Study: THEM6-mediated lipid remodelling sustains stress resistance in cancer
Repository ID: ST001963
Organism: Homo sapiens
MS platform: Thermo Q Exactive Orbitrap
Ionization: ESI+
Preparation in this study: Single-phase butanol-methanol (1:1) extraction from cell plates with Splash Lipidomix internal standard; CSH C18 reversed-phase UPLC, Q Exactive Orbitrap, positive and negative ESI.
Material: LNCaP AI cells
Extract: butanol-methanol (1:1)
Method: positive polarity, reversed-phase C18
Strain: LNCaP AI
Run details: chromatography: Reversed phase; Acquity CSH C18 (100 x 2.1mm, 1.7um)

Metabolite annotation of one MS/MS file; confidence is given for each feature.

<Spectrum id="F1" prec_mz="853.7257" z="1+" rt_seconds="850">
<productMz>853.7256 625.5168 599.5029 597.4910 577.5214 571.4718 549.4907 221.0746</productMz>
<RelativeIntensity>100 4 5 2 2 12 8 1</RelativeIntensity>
<ion>"C53H98NaO6+ (precursor)" "C39H70NaO4+" "" "" "C37H69O4+" "" "C35H65O4+" ""</ion>
</Spectrum>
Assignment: Ion C53H98NaO6+, likely [M+Na]+ of C53H98O6; structure open. Class: Glycerolipids.

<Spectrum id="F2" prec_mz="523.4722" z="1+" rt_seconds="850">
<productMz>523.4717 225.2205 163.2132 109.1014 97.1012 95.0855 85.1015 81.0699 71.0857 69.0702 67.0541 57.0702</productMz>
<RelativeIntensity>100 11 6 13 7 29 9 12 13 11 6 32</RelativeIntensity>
<ion>"C33H63O4+ (precursor)" "C15H29O+" "" "C8H13+" "C7H13+" "C7H11+" "C6H13+" "C6H9+" "C5H11+" "C5H9+" "C5H7+" "C4H9+"</ion>
</Spectrum>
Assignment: Composition C33H63O4+; not identified further. Class: Glycerolipids.

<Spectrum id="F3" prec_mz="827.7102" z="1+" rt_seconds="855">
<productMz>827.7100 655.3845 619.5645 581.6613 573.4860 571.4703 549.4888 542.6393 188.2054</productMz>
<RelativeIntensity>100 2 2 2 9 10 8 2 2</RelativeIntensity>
<ion>"C51H96NaO6+ (precursor)" "" "" "" "" "C35H64NaO4+" "C35H65O4+" "" ""</ion>
</Spectrum>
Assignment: Ion C51H96NaO6+, likely [M+Na]+ of C51H96O6; structure open. Class: Glycerolipids.

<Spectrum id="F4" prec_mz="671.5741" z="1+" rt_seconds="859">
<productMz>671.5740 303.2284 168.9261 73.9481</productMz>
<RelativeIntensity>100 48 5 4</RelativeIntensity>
<ion>"C45H76NaO2+ (precursor)" "C18H32NaO2+" "" ""</ion>
</Spectrum>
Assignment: [M+Na]+ of CE 18:2, C45H76O2. Another ion of the same compound would help confirm this.

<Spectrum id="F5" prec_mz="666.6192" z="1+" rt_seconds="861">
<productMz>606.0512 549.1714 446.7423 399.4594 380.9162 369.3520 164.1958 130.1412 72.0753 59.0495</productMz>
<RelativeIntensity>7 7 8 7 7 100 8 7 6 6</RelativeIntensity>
<ion>"" "" "" "" "" "C27H45+" "" "" "" "C3H7O+"</ion>
</Spectrum>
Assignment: [M+NH4]+ of CE 18:2, C45H76O2 (rule-based lipid annotation).

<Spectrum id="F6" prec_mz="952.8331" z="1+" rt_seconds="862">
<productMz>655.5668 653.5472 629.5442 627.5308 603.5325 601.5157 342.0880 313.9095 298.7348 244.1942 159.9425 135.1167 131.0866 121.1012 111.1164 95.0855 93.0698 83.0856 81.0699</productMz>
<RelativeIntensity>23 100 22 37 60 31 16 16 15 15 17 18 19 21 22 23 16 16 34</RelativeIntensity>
<ion>"C43H75O4+" "" "" "" "C39H71O4+" "" "" "" "" "" "" "C10H15+" "" "C9H13+" "C8H15+" "C7H11+" "C7H9+" "C6H11+" "C6H9+"</ion>
</Spectrum>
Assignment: Level 3: TG 58:6 | C61H106O6 | [M+NH4]+.

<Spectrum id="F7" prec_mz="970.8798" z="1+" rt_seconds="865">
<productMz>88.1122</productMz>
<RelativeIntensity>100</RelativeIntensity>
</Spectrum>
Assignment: Composition C62H116NO6+; not identified further. Class: Glycerolipids.

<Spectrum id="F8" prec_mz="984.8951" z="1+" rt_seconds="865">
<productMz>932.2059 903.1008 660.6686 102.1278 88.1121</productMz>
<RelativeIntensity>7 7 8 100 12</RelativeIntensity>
<ion>"" "" "C44H86NO2+" "" ""</ion>
</Spectrum>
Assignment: Composition C63H118NO6+; not identified further.

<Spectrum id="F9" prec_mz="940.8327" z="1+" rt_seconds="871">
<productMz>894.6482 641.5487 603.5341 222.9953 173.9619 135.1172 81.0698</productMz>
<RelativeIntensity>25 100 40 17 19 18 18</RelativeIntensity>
<ion>"" "C42H73O4+" "C39H71O4+" "" "" "C10H15+" "C6H9+"</ion>
</Spectrum>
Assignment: Level 3: TG 57:5 | C60H106O6 | [M+NH4]+.

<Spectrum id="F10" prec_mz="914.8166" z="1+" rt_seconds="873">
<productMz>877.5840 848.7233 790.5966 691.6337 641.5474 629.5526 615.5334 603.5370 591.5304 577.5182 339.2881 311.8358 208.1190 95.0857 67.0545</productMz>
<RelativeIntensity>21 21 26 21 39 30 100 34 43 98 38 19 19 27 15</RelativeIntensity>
<ion>"" "" "" "" "" "C41H73O4+" "C40H71O4+" "C39H71O4+" "" "C37H69O4+" "C21H39O3+" "" "C8H18NO5+" "C7H11+" "C5H7+"</ion>
</Spectrum>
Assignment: Lipid: TG 55:4 (C58H104O6, [M+NH4]+).

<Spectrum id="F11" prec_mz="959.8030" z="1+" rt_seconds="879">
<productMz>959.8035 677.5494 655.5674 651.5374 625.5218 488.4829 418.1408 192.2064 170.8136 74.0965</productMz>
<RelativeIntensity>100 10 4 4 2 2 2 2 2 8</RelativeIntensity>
<ion>"C61H108NaO6+ (precursor)" "" "C43H75O4+" "C43H71O4+" "C41H69O4+" "" "" "" "" ""</ion>
</Spectrum>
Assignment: Best ion formula, uncertain: C61H108NaO6+.

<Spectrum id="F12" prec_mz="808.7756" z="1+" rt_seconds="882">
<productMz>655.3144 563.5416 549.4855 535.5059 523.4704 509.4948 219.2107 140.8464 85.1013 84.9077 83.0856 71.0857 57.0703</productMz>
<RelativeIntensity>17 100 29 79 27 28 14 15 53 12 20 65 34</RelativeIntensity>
<ion>"" "C37H71O3+" "" "" "C33H63O4+" "C33H65O3+" "C16H27+" "" "C6H13+" "" "C6H11+" "C5H11+" "C4H9+"</ion>
</Spectrum>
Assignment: Ion C51H102NO5+, likely [M+NH4]+ of C51H98O5; structure open. Class: Glycerolipids.

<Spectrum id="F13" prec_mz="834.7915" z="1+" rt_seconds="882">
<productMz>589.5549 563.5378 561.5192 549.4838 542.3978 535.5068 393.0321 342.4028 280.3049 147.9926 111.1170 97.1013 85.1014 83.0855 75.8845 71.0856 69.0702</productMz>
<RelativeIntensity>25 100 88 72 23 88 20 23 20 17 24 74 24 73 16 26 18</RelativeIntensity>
<ion>"C39H73O3+" "C37H71O3+" "" "" "" "C35H67O3+" "" "" "" "" "C8H15+" "C7H13+" "C6H13+" "C6H11+" "" "C5H11+" "C5H9+"</ion>
</Spectrum>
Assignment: Best ion formula, uncertain: C53H104NO5+.

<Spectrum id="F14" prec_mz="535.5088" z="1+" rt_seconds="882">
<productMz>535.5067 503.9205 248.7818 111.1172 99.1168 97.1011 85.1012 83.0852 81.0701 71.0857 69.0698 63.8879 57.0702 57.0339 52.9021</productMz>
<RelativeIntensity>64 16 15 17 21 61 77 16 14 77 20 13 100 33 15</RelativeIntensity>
<ion>"C35H67O3+ (precursor)" "" "" "C8H15+" "C7H15+" "C7H13+" "C6H13+" "C6H11+" "C6H9+" "C5H11+" "C5H9+" "" "C4H9+" "C3H5O+" ""</ion>
</Spectrum>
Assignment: The ion is best explained as C35H67O3+. Co-elutes with F12, which gives this ion as a fragment: possibly formed in the source.

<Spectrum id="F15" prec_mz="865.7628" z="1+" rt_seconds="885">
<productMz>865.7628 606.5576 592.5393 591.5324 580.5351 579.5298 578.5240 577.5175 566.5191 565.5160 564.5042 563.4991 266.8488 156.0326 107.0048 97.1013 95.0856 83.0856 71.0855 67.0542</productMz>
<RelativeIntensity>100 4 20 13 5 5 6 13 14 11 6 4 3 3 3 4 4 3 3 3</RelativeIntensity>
<ion>"C55H102NaO5+ (precursor)" "" "" "" "" "" "" "" "" "C34H70NaO4+" "" "C34H68NaO4+" "" "" "" "C7H13+" "C7H11+" "C6H11+" "C5H11+" "C5H7+"</ion>
</Spectrum>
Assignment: Best ion formula, uncertain: C55H102NaO5+.

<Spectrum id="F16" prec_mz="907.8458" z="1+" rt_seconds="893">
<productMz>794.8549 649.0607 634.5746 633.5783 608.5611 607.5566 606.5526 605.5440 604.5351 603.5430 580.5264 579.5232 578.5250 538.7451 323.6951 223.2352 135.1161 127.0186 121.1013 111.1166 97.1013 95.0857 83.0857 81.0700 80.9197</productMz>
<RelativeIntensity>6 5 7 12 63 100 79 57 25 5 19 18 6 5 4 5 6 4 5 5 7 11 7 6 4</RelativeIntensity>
<ion>"" "" "C40H76NO4+" "C36H77N2O6+" "C38H74NO4+" "" "" "C34H73N2O6+" "" "" "" "" "" "" "" "" "C10H15+" "" "C9H13+" "C8H15+" "C7H13+" "C7H11+" "C6H11+" "C6H9+" ""</ion>
</Spectrum>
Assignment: Ion C56H111N2O6+; neutral C56H107NO6, RDBE 4; structure open.

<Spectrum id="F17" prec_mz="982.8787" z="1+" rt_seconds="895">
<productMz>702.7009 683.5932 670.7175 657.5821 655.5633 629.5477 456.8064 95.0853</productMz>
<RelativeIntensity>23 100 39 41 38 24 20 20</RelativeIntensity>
<ion>"C51H90+•" "" "" "C43H77O4+" "C43H75O4+" "" "" "C7H11+"</ion>
</Spectrum>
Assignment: triacylglycerol; TG 60:5; C63H112O6; [M+NH4]+. Only the total of carbons and double bonds is known.

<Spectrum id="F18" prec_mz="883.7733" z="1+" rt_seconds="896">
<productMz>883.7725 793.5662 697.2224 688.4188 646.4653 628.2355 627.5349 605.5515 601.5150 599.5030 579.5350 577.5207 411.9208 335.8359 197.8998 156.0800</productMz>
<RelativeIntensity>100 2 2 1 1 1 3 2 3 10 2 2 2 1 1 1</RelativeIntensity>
<ion>"C55H104NaO6+ (precursor)" "" "" "" "" "" "C39H72NaO4+" "C39H73O4+" "C37H70NaO4+" "C37H68NaO4+" "" "C37H69O4+" "" "" "" ""</ion>
</Spectrum>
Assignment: Best ion formula, uncertain: C55H104NaO6+.

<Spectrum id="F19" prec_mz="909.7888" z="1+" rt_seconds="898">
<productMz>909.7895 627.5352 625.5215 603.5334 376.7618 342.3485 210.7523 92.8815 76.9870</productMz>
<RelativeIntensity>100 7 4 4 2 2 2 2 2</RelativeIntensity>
<ion>"C57H106NaO6+ (precursor)" "" "" "" "" "" "" "" "CHO4+"</ion>
</Spectrum>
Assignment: Best ion formula, uncertain: C57H106NaO6+.

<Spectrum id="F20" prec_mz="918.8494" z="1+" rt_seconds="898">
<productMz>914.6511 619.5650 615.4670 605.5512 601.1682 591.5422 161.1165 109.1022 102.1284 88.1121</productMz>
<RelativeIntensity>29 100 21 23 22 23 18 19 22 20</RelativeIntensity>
<ion>"" "C40H75O4+" "" "C39H73O4+" "" "" "C8H17O3+" "C8H13+" "" ""</ion>
</Spectrum>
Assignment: Composition C58H112NO6+; not identified further.

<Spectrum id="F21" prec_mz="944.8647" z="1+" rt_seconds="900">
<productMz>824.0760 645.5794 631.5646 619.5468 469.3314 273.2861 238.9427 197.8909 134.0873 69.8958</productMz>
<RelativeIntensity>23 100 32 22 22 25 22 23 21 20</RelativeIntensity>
<ion>"" "C42H77O4+" "C41H75O4+" "" "C30H45O4+" "" "" "" "" ""</ion>
</Spectrum>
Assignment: triacylglycerol; TG 57:3; C60H110O6; [M+NH4]+. Sum composition; the individual chains are not resolved.

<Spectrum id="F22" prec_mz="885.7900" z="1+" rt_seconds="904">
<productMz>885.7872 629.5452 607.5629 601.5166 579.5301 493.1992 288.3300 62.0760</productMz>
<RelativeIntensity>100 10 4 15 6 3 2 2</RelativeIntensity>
<ion>"C55H106NaO6+ (precursor)" "" "C37H76NaO4+" "C37H70NaO4+" "C35H72NaO4+" "" "" ""</ion>
</Spectrum>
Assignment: Best ion formula, uncertain: C55H106NaO6+.
